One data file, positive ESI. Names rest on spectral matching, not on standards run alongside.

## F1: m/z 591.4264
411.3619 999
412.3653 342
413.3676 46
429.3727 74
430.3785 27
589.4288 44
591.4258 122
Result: Likely formula C35H58O7 ([M+H]+, ion C35H59O7+). tR 428 s.
Structure candidates for C35H58O7 [M+H]+, most likely first: CCC(CCC(C)C1CCC2C3C(=O)C=C4CC(OC5OC(CO)C(O)C(O)C5O)CCC4(C)C3CCC12C)C(C)C, p=47%; none of these, p=53%
Fragment ions: 411.3619 C29H47O+; 429.3727 C29H49O2+; 591.4258 C35H59O7+ (precursor)

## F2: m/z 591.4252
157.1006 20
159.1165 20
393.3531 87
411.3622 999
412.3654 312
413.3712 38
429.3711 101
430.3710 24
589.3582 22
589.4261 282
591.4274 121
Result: Likely formula C35H58O7 ([M+H]+, ion C35H59O7+). tR 427 s.
Structure candidates for C35H58O7 [M+H]+, most likely first: CCC(CCC(C)C1CCC2C3C(=O)C=C4CC(OC5OC(CO)C(O)C(O)C5O)CCC4(C)C3CCC12C)C(C)C, p=47%; none of these, p=53%
Fragment ions: 411.3622 C29H47O+; 429.3711 C29H49O2+; 591.4274 C35H59O7+ (precursor)

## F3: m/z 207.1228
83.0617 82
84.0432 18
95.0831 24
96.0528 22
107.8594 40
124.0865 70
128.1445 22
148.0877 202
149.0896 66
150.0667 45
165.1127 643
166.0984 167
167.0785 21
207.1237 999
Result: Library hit: CC1CC=NN1C(=O)c1cccnc1; C10H11N3O; [M+NH4]+. Ambiguous: Azolimine (Cn1c(O)cn(-c2ccccc2)c1=N) fits too. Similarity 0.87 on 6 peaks. tR 520 s.
Fragment ions: 84.0432 C4H6NO+; 124.0865 C6H10N3+; 165.1127 C8H13N4+; 207.1237 C10H15N4O+ (precursor)

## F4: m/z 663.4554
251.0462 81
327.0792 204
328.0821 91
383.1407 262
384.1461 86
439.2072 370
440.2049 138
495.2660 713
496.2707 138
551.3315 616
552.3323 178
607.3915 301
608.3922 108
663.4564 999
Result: Tris(2,4-di-tert-butylphenyl)phosphate, C42H63O4P, [M+H]+, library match (level 2). SMILES CC(C)(C)c1ccc(OP(=O)(Oc2ccc(C(C)(C)C)cc2C(C)(C)C)Oc2ccc(C(C)(C)C)cc2C(C)(C)C)c(C(C)(C)C)c1. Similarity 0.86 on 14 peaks. tR 617 s.
Fragment ions: 383.1407 C22H24O4P+; 495.2660 C30H40O4P+; 663.4564 C42H64O4P+ (precursor)

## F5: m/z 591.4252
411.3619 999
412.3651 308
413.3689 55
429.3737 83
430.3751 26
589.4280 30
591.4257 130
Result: Likely formula C35H58O7 ([M+H]+, ion C35H59O7+). tR 429 s.
Structure candidates for C35H58O7 [M+H]+, most likely first: CCC(CCC(C)C1CCC2C3C(=O)C=C4CC(OC5OC(CO)C(O)C(O)C5O)CCC4(C)C3CCC12C)C(C)C, p=47%; none of these, p=53%
Fragment ions: 411.3619 C29H47O+; 591.4257 C35H59O7+ (precursor)

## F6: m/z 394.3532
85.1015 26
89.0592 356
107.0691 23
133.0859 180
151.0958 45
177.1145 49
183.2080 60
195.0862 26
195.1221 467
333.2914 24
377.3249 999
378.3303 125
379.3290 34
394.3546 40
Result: Likely formula C21H44O5 ([M+NH4]+, ion C21H48NO5+). tR 409 s.
Structure candidates for C21H44O5 [M+NH4]+, most likely first: 2-[2-[2-(2-tridecoxyethoxy)ethoxy]ethoxy]ethanol, CCCCCCCCCCCCCOCCOCCOCCOCCO, p=26%; 2-[2-[2-[2-(11-methyldodecoxy)ethoxy]ethoxy]ethoxy]ethanol, CC(C)CCCCCCCCCCOCCOCCOCCOCCO, p=3%; none of these, p=71%
Fragment ions: 151.0958 C6H15O4+; 195.1221 C8H19O5+; 377.3249 C21H45O5+; 394.3546 C21H48NO5+ (precursor)

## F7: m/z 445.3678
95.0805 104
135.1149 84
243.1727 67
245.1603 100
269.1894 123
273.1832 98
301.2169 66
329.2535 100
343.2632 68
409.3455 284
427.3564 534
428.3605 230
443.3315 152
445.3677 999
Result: The ion is C29H49O3+. tR 464 s.
Structure candidates for C29H48O3 [M+H]+, most likely first: CC(C)C(C)C1CC1C(C)C1CCC2C3=CC(O)C4(O)CC(O)CCC4(C)C3CCC21C, p=4%; 23-methylergosta-7, 22-diene-3beta, 5alpha, 6beta-triol, CC(=CC(C)C1CCC2C3=CC(O)C4(O)CC(O)CCC4(C)C3CCC21C)C(C)C(C)C, p=4%; CC=C(CCC(C)C1CCC2C3=CC(O)C4(O)CC(O)CCC4(C)C3CCC21C)C(C)C, p=4%; none of these, p=88%
Fragment ions: 243.1727 C17H23O+; 273.1832 C18H25O2+; 343.2632 C23H35O2+; 409.3455 C29H45O+; 427.3564 C29H47O2+; 445.3677 C29H49O3+ (precursor)

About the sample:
Source: Homo sapiens
Instrument: maXis
Study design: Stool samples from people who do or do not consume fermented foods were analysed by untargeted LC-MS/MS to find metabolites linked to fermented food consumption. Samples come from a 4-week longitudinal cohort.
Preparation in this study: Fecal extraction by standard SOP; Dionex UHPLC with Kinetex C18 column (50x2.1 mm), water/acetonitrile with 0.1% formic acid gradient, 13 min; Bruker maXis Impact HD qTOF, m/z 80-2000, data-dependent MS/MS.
This injection: material: feces
Dataset: Danone fermentation study
